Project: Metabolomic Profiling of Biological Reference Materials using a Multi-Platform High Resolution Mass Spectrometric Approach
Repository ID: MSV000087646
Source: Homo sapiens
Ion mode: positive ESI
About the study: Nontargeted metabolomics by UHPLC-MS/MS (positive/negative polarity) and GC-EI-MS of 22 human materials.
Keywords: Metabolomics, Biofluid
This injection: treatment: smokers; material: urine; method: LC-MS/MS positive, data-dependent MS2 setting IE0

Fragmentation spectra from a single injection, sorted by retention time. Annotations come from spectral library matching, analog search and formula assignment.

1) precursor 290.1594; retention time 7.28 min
60.0810  131 C3H10N+
83.0489  9
85.0283  294 C4H5O2+
101.0596  33
111.0439  156 C6H7O2+
129.0545  167 C6H9O3+
144.1018  29 C7H14NO2+
147.0651  86
213.0754  227 C10H13O5+
231.0860  158 C10H15O6+
290.1593  999 C13H24NO6+ (precursor)
ID: Lipid CAR 6:1;O2 (C13H23NO6, [M+H]+), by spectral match. The places of the oxygens and of any double bond are not determined.

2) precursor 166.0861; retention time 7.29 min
96.0443  98 C5H6NO+
97.0283  21
103.0542  25
107.0491  169 C7H7O+
120.0807  999 C8H10N+
131.0492  34
135.0803  487
166.0862  108 C9H12NO2+ (precursor)
ID: Ion formula C9H12NO2+; adduct and structure open. Class: Carboxylic acids and derivatives.

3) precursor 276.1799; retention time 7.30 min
60.0810  131 C3H10N+
69.0699  88 C5H9+
73.0649  11
85.0283  401 C4H5O2+
97.0647  50 C6H9O+
103.0390  18
103.0573  10
115.0753  485 C6H11O2+
126.0913  22 C7H12NO+
144.1019  15
196.0344  365
199.0965  131 C10H15O4+
215.0198  10
231.1337  16
276.1802  999 C13H26NO5+ (precursor)
ID: [M+H]+ of CAR 6:0;O, C13H25NO5 (rule-based lipid annotation). The places of the oxygens and of any double bond are not determined.

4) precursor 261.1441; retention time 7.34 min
70.0288  66 C3H4NO+
84.0807  193 C5H10N+
98.0600  36
156.1019  999 C8H14NO2+
173.1286  37
215.1388  23
219.1339  101 C9H19N2O4+
243.1340  68 C11H19N2O4+
261.1461  53 C11H21N2O5+ (precursor)
ID: C11H21N2O5+; most likely C11H20N2O5 as [M+H]+. No structure assigned. Class: Carboxylic acids and derivatives.
Structure candidates for C11H20N2O5 [M+H]+, most likely first: CC(=O)NC(CCCCNC(=O)C(C)O)C(=O)O (in silico) (0.13); other (0.87)

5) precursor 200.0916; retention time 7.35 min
74.0964  122
79.0542  244 C6H7+
80.0496  87 C5H6N+
84.0445  114 C4H6NO+
97.0648  665 C6H9O+
107.0489  297 C7H7O+
121.0647  275 C8H9O+
122.0601  131 C7H8NO+
125.0597  999 C7H9O2+
130.0500  135 C5H8NO3+
136.0757  127 C8H10NO+
138.0555  112 C7H8NO2+
140.0710  361 C7H10NO2+
141.0742  272
154.0858  154 C8H12NO2+
157.0975  96
158.1008  208
164.1069  137
170.1176  178
182.0815  451 C9H12NO3+
182.1176  286
200.0916  935 C9H14NO4+ (precursor)
ID: Ion formula C9H14NO4+; adduct and structure open. Class: Carboxylic acids and derivatives.

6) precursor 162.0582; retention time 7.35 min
55.0545  119 C4H7+
62.9901  87 CH3OS+
74.0059  39
74.0236  50 C2H4NO2+
81.0005  999 CH5O2S+
82.0651  388 C5H8N+
100.0756  152 C5H10NO+
116.0164  193 C4H6NOS+
120.0112  47 C3H6NO2S+
120.9954  127
162.0579  452 C6H12NO2S+ (precursor)
ID: Ion formula C6H12NO2S+; adduct and structure open. Class: Sulfonyls.

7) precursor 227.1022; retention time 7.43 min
70.0652  263 C4H8N+ pyrrolinium (proline/pyrrolidine immonium)
84.0443  387 C4H6NO+
84.0807  45 C5H10N+
116.0705  999 C5H10NO2+
181.0971  217 C9H13N2O2+
181.1328  43
209.0920  252 C10H13N2O3+
227.1026  481 C10H15N2O4+ (precursor)
ID: Level 2: PyroGlu-Pro | C10H14N2O4 | [M+H]+ | O=C1CCC(C(=O)N2CCCC2C(=O)O)N1

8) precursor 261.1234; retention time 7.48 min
58.0653  68 C3H8N+
70.0650  41 C4H8N+
116.0703  167 C5H10NO2+
127.9311  25
130.0500  39
136.0756  55 C8H10NO+
146.0597  89 C9H8NO+
150.9537  22
162.0542  28
171.0107  68
172.0146  140
174.0912  139 C11H12NO+
175.0862  46 C10H11N2O+
187.0991  105 C12H13NO+•
188.1069  999 C12H14NO+
197.1285  28
198.0912  228 C13H12NO+
204.0655  396 C11H10NO3+
215.1103  87
244.0966  674 C14H14NO3+
252.2518  23
261.1227  933 C14H17N2O3+ (precursor)
ID: Ion formula C14H17N2O3+; adduct and structure open.
